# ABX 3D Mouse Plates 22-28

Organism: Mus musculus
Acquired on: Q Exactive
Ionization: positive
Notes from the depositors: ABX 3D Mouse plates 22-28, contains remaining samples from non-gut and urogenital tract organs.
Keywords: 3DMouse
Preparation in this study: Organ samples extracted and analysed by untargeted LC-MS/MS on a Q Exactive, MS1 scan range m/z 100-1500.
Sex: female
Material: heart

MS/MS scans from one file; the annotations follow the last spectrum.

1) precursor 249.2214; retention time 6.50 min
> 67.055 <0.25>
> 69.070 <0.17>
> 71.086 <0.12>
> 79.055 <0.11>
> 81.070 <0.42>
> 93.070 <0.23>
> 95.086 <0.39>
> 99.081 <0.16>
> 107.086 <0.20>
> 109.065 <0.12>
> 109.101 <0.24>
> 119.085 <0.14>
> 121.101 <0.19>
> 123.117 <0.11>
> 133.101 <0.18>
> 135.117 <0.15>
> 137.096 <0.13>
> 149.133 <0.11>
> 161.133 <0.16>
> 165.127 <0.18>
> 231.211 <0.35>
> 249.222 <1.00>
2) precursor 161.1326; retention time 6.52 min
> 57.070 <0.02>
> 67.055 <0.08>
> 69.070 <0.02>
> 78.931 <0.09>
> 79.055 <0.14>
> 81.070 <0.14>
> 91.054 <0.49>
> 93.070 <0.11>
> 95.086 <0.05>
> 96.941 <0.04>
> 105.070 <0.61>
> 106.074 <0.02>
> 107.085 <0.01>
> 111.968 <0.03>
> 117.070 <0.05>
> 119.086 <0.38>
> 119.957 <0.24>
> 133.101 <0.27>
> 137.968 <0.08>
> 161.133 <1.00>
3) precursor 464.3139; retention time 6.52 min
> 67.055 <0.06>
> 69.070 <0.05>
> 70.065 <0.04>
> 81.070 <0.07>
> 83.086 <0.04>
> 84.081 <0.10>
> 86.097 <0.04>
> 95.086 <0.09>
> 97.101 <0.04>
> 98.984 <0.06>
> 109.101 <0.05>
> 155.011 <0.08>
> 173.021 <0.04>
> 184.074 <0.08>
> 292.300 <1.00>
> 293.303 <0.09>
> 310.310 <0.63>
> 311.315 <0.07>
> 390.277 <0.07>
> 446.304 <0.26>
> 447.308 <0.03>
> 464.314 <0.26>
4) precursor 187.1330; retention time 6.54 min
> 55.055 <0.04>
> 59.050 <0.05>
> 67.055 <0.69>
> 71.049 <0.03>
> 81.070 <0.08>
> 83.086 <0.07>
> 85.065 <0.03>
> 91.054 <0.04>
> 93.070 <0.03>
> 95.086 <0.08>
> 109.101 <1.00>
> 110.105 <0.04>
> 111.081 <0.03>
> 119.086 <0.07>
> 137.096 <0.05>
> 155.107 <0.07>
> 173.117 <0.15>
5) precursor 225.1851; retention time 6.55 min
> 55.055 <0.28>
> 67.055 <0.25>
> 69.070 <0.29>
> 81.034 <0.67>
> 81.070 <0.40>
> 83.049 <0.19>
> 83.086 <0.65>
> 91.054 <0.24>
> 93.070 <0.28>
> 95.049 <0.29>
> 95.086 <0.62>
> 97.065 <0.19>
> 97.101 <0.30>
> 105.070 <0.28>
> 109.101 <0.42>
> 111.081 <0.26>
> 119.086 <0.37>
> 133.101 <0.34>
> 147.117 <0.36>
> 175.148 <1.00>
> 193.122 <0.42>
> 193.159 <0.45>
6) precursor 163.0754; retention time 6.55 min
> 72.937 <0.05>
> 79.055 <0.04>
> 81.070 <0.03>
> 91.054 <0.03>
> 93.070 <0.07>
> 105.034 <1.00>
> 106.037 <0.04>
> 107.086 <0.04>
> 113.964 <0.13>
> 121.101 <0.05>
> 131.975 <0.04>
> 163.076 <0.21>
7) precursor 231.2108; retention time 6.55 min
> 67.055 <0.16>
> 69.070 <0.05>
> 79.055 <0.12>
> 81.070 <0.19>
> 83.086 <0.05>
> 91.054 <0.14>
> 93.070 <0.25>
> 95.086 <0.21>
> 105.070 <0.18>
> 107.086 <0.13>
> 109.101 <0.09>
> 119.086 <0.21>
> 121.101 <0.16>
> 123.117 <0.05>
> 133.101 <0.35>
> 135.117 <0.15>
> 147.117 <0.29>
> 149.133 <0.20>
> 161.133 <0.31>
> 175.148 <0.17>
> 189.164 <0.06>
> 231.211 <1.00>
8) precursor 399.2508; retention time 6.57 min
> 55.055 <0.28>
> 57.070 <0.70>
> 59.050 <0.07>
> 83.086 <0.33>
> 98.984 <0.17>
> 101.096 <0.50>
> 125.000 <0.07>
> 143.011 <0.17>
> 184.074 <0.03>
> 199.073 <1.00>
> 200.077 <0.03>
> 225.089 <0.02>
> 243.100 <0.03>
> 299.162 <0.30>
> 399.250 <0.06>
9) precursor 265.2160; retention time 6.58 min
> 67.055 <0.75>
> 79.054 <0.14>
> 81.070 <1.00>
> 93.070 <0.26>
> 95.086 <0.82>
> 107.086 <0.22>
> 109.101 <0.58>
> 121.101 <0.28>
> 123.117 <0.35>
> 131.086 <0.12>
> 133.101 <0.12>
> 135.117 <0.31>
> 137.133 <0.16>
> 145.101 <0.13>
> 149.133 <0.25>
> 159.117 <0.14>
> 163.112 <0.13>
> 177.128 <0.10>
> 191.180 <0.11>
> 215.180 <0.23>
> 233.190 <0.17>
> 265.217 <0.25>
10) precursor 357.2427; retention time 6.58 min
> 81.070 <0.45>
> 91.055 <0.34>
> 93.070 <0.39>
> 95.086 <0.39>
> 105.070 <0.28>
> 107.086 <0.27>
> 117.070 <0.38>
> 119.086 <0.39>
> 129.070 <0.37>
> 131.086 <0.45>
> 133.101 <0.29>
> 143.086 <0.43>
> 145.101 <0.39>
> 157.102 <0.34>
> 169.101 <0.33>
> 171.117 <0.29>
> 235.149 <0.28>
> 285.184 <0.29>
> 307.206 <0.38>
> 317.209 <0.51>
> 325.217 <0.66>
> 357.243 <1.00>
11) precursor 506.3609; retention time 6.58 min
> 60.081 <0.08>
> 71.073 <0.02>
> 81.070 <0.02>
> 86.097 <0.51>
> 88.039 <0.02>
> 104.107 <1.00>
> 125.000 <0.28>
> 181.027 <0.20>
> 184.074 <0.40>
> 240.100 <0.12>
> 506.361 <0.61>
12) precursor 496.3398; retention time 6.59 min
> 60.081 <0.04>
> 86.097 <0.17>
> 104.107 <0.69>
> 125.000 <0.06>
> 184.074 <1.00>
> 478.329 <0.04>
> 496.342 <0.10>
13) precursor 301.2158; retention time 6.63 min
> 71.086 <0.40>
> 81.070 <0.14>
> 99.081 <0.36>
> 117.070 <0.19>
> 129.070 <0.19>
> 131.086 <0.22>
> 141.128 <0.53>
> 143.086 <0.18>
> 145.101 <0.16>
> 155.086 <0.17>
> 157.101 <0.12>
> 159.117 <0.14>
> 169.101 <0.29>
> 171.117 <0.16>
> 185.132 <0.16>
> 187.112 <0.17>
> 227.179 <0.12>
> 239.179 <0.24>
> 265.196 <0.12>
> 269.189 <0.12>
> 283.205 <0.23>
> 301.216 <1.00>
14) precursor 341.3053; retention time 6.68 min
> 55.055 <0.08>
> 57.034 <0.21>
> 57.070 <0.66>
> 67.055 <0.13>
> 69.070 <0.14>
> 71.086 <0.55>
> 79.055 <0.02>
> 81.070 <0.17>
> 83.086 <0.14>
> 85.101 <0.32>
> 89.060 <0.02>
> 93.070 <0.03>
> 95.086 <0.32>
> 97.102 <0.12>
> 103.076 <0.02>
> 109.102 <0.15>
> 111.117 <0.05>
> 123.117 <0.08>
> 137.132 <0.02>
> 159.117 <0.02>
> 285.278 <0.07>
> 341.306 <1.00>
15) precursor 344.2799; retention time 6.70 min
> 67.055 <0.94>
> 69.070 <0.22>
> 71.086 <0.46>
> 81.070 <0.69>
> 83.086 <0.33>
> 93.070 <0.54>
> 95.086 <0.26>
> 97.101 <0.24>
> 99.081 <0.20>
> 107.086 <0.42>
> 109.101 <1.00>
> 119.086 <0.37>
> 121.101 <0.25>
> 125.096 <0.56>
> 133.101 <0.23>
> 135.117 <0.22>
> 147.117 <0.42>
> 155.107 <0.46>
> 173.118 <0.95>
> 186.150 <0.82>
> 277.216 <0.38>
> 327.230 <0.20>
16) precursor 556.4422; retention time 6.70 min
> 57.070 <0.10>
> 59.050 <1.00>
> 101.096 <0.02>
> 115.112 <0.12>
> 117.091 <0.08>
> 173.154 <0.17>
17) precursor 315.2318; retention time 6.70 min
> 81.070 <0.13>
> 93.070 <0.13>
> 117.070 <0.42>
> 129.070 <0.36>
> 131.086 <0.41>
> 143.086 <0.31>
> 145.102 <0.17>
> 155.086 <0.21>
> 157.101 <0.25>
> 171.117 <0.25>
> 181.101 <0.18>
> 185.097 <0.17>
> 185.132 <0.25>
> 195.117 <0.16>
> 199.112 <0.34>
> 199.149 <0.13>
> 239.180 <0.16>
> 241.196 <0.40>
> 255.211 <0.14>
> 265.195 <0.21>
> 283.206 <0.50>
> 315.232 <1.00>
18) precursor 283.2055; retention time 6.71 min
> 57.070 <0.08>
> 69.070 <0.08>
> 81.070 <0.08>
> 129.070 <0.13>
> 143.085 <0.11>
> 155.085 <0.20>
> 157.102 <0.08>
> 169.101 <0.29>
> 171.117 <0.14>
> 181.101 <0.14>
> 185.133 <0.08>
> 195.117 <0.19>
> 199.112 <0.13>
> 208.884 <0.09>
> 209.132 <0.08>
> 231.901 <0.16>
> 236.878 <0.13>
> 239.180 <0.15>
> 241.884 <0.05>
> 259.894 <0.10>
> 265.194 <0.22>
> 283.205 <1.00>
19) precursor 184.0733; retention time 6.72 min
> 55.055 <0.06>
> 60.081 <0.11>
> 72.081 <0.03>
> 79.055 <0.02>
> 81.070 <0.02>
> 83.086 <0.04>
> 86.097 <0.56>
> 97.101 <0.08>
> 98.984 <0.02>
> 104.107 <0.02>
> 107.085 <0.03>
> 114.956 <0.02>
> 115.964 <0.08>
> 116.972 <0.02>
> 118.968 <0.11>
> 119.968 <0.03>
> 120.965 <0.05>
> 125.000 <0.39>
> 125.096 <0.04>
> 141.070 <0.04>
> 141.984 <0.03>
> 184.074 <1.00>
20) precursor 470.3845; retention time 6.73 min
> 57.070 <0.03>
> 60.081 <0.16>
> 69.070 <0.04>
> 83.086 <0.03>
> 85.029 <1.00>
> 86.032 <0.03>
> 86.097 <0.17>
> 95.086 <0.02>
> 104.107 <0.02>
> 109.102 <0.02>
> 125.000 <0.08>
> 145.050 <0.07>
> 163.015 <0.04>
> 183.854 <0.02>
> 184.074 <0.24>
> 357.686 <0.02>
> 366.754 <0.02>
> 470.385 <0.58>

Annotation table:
1 (249.2214): The ion is C17H29O+.
2 (161.1326): The ion is C12H17+. (p = 1.00)
3 (464.3139): C23H47NO6P+; most likely C23H46NO6P as [M+H]+. No structure assigned. (p = 0.98).
Candidates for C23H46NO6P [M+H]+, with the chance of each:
CCCCCC=CCC=CCCCCCCCCNCCOP(=O)(O)OCC(O)CO (in silico) (0.13)
none of these (0.87)
4 (187.1330): C10H19O3+; most likely C10H18O3 as [M+H]+. No structure assigned.
Candidates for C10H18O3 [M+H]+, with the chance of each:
Methyl 9-oxononanoate, COC(=O)CCCCCCCC=O (0.18)
none of these (0.82)
5 (225.1851): The ion is C14H25O2+. (p = 0.98)
6 (163.0754): The ion is C10H11O2+. (p = 1.00).
Candidates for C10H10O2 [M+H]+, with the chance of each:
Allyl benzoate, C=CCOC(=O)c1ccccc1 (0.20)
Benzoylacetone, CC(=O)CC(=O)c1ccccc1 (0.10)
cyclopropyl benzoate, O=C(OC1CC1)c1ccccc1 (0.06)
none of these (0.64)
7 (231.2108): Main product ions: 161.133 C12H17+, 133.101 C10H13+. The ion is C17H27+. (p = 1.00)
8 (399.2508): Best structure, with high confidence: Tri(butoxyethyl)phosphate, CCCCOCCOP(=O)(OCCOCCCC)OCCOCCCC (C18H39O7P, [M+H]+). Class: Organic phosphoric acids and derivatives.
Candidates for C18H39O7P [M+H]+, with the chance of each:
Tri(butoxyethyl)phosphate, CCCCOCCOP(=O)(OCCOCCCC)OCCOCCCC (0.97)
none of these (0.03)
9 (265.2160): Fragments: 109.101 C8H13+, 95.086 C7H11+, 81.070 C6H9+, 67.055 C5H7+. The ion is C17H29O2+. (p = 1.00)
10 (357.2427): Fragment formulas: 325.217 C22H29O2+, 143.086 C11H11+, 131.086 C10H11+, 95.086 C7H11+, 93.070 C7H9+, 81.070 C6H9+. The ion is C23H33O3+. (p = 0.99)
11 (506.3609): Lipid LPC O-18:2 (C26H52NO6P, [M+H]+); chains and positions are not fixed.
12 (496.3398): Level 3: LPC 16:0 | C24H50NO7P | [M+H]+.
13 (301.2158): The ion is C20H29O2+.
14 (341.3053): The ion is C21H41O3+. Class: Glycerolipids. (p = 1.00)
15 (344.2799): The ion is C19H38NO4+. (p = 1.00)
16 (556.4422): Fragments: 173.154 C10H21O2+, 115.112 C7H15O+, 59.050 C3H7O+. C28H62NO9+; most likely C28H58O9 as [M+NH4]+. No structure assigned. Class: Organooxygen compounds. (p = 0.96).
Candidates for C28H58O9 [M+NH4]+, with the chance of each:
CCCCOCC(C)OCC(C)OCC(C)OCC(C)OCC(C)OCC(C)OCC(C)OCC(C)O (0.49)
CCCCOC(C)COC(C)COC(C)COC(C)COC(C)COC(C)COC(C)COC(C)CO (0.08)
none of these (0.43)
17 (315.2318): Fragment formulas: 283.206 C20H27O+, 241.196 C18H25+, 199.112 C14H15O+, 131.086 C10H11+, 129.070 C10H9+, 117.070 C9H9+. The ion is C21H31O2+. (p = 1.00)
18 (283.2055): The ion is C20H27O+. Co-elutes with 17, which gives this ion as a fragment: possibly formed in the source.
19 (184.0733): The ion is C5H15NO4P+. Class: Organonitrogen compounds. (p = 1.00)
20 (470.3845): [M+H]+ of CAR 20:1;O, C27H51NO5 (rule-based lipid annotation).
